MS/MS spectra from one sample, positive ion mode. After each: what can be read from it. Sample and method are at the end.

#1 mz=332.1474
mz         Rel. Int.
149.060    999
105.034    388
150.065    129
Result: C18H18O5, seen as [M+NH4]+; assigned to Diethylene glycol dibenzoate, O=C(OCCOCCOC(=O)c1ccccc1)c1ccccc1. It comes off at 29 s.
Possible structures for C18H18O5 [M+NH4]+ (probability): Diethylene glycol dibenzoate, O=C(OCCOCCOC(=O)c1ccccc1)c1ccccc1 97% | none of these 3%
Assigned peaks: m/z 149.060 C9H9O2+ (piece *CCOC(=O)c1ccccc1) | m/z 105.034 C7H5O+ benzoyl

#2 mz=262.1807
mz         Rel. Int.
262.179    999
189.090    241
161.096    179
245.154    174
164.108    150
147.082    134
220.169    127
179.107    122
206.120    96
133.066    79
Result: Ion formula C16H24NO2+; adduct and structure open. It comes off at 728 s.
Assigned peaks: m/z 262.179 C16H24NO2+ precursor | m/z 245.154 C16H21O2+ (loss of NH3) | m/z 220.169 C14H22NO+ (loss of C2H2O) | m/z 206.120 C12H16NO2+ (loss of C4H8) | m/z 189.090 C12H13O2+ (loss of C4H11N) | m/z 179.107 C11H15O2+ (loss of C5H9N) | m/z 164.108 C10H14NO+ (loss of C6H10O) | m/z 161.096 C11H13O+ | m/z 147.082 C10H11O+ | m/z 133.066 C9H9O+

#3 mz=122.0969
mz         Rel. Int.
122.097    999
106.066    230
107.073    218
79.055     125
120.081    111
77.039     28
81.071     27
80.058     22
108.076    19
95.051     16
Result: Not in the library, but it fragments like 3,5-Dimethylpyridine (Cc1cncc(C)c1) offset by +14.0157 = +CH2. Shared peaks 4, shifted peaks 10. Ion C8H12N+, neutral C8H11N. Most simply one more CH2 (methylated form or homolog), position undetermined. Treat the relationship as a lead only. It comes off at 728 s.
Assigned peaks: m/z 122.097 C8H12N+ precursor | m/z 106.066 C7H8N+ (loss of CH4) | m/z 81.071 C6H9+ (loss of C2H3N) | m/z 79.055 C6H7+ (loss of C2H5N) | m/z 77.039 C6H5+ (loss of C2H7N)

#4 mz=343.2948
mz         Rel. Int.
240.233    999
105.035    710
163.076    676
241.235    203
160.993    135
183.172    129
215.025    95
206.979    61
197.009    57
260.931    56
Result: Ion formula C19H39N2O3+; adduct and structure open. Likely class: Carboxylic acids and derivatives. It comes off at 314 s.
Assigned peaks: m/z 240.233 C15H30NO+ | m/z 163.076 C10H11O2+ | m/z 105.035 C7H5O+

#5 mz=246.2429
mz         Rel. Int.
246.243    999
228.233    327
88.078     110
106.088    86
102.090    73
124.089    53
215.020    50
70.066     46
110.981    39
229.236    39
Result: Ion formula C14H32NO2+; adduct and structure open. It comes off at 276 s.
Assigned peaks: m/z 246.243 C14H32NO2+ precursor | m/z 228.233 C14H30NO+ (loss of H2O)

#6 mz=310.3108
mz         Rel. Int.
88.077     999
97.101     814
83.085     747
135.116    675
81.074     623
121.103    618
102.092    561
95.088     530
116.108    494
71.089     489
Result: C20H40NO+; most likely C20H39NO as [M+H]+. No structure assigned. It comes off at 557 s.
Assigned peaks: m/z 135.116 C10H15+ | m/z 121.103 C9H13+ | m/z 116.108 C6H14NO+ | m/z 102.092 C5H12NO+ | m/z 97.101 C7H13+ | m/z 88.077 C4H10NO+ | m/z 83.085 C6H11+

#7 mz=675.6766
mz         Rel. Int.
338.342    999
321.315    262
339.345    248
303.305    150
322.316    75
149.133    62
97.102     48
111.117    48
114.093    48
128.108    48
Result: Ion formula C44H87N2O2+; adduct and structure open. Likely class: Fatty Acyls. It comes off at 554 s.
Assigned peaks: m/z 338.342 C22H44NO+ | m/z 321.315 C22H41O+ | m/z 149.133 C11H17+ | m/z 128.108 C7H14NO+ | m/z 114.093 C6H12NO+ | m/z 111.117 C8H15+ | m/z 97.102 C7H13+

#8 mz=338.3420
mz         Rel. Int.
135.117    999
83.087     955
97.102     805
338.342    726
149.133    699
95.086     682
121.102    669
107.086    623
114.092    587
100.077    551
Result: Ion formula C22H44NO+; adduct and structure open. Likely class: Fatty Acyls. It comes off at 552 s.
Assigned peaks: m/z 338.342 C22H44NO+ precursor | m/z 149.133 C11H17+ | m/z 135.117 C10H15+ | m/z 121.102 C9H13+ | m/z 114.092 C6H12NO+ | m/z 107.086 C8H11+ | m/z 100.077 C5H10NO+ | m/z 97.102 C7H13+ | m/z 95.086 C7H11+ | m/z 83.087 C6H11+

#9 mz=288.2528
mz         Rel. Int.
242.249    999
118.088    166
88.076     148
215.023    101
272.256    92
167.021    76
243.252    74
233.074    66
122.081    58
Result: C16H34NO3+; most likely C16H33NO3 as [M+H]+. No structure assigned. Likely class: Carboxylic acids and derivatives. It comes off at 319 s.
Possible structures for C16H33NO3 [M+H]+ (probability): 2-[dodecyl(2-hydroxyethyl)amino]acetic acid, CCCCCCCCCCCCN(CCO)CC(=O)O 12% | none of these 88%
Assigned peaks: m/z 242.249 C15H32NO+ (loss of CH2O2) | m/z 122.081 C4H12NO3+ | m/z 118.088 C5H12NO2+ | m/z 88.076 C4H10NO+

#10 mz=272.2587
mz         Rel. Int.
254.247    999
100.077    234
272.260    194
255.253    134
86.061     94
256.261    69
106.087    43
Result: C16H34NO2+; most likely C16H33NO2 as [M+H]+. No structure assigned. It comes off at 323 s.
Possible structures for C16H33NO2 [M+H]+ (probability): CCCCCCCCCCCCN1CCOC(O)C1 (in silico) 11% | none of these 89%
Assigned peaks: m/z 272.260 C16H34NO2+ precursor | m/z 254.247 C16H32NO+ (loss of H2O) | m/z 106.087 C4H12NO2+ | m/z 100.077 C5H10NO+ | m/z 86.061 C4H8NO+

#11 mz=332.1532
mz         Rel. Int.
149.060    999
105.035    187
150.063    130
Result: C18H18O5, seen as [M+NH4]+; assigned to Diethylene glycol dibenzoate, O=C(OCCOCCOC(=O)c1ccccc1)c1ccccc1. Likely class: Benzene and substituted derivatives. It comes off at 121 s.
Possible structures for C18H18O5 [M+NH4]+ (probability): Diethylene glycol dibenzoate, O=C(OCCOCCOC(=O)c1ccccc1)c1ccccc1 97% | none of these 3%
Assigned peaks: m/z 149.060 C9H9O2+ (piece *CCOC(=O)c1ccccc1) | m/z 105.035 C7H5O+ benzoyl

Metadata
Acquired on: maXis
This injection: material: swab
Project: International Space Station Swab Testing - Maxis
Keywords: International Space Station, ISS, Swabs, Test
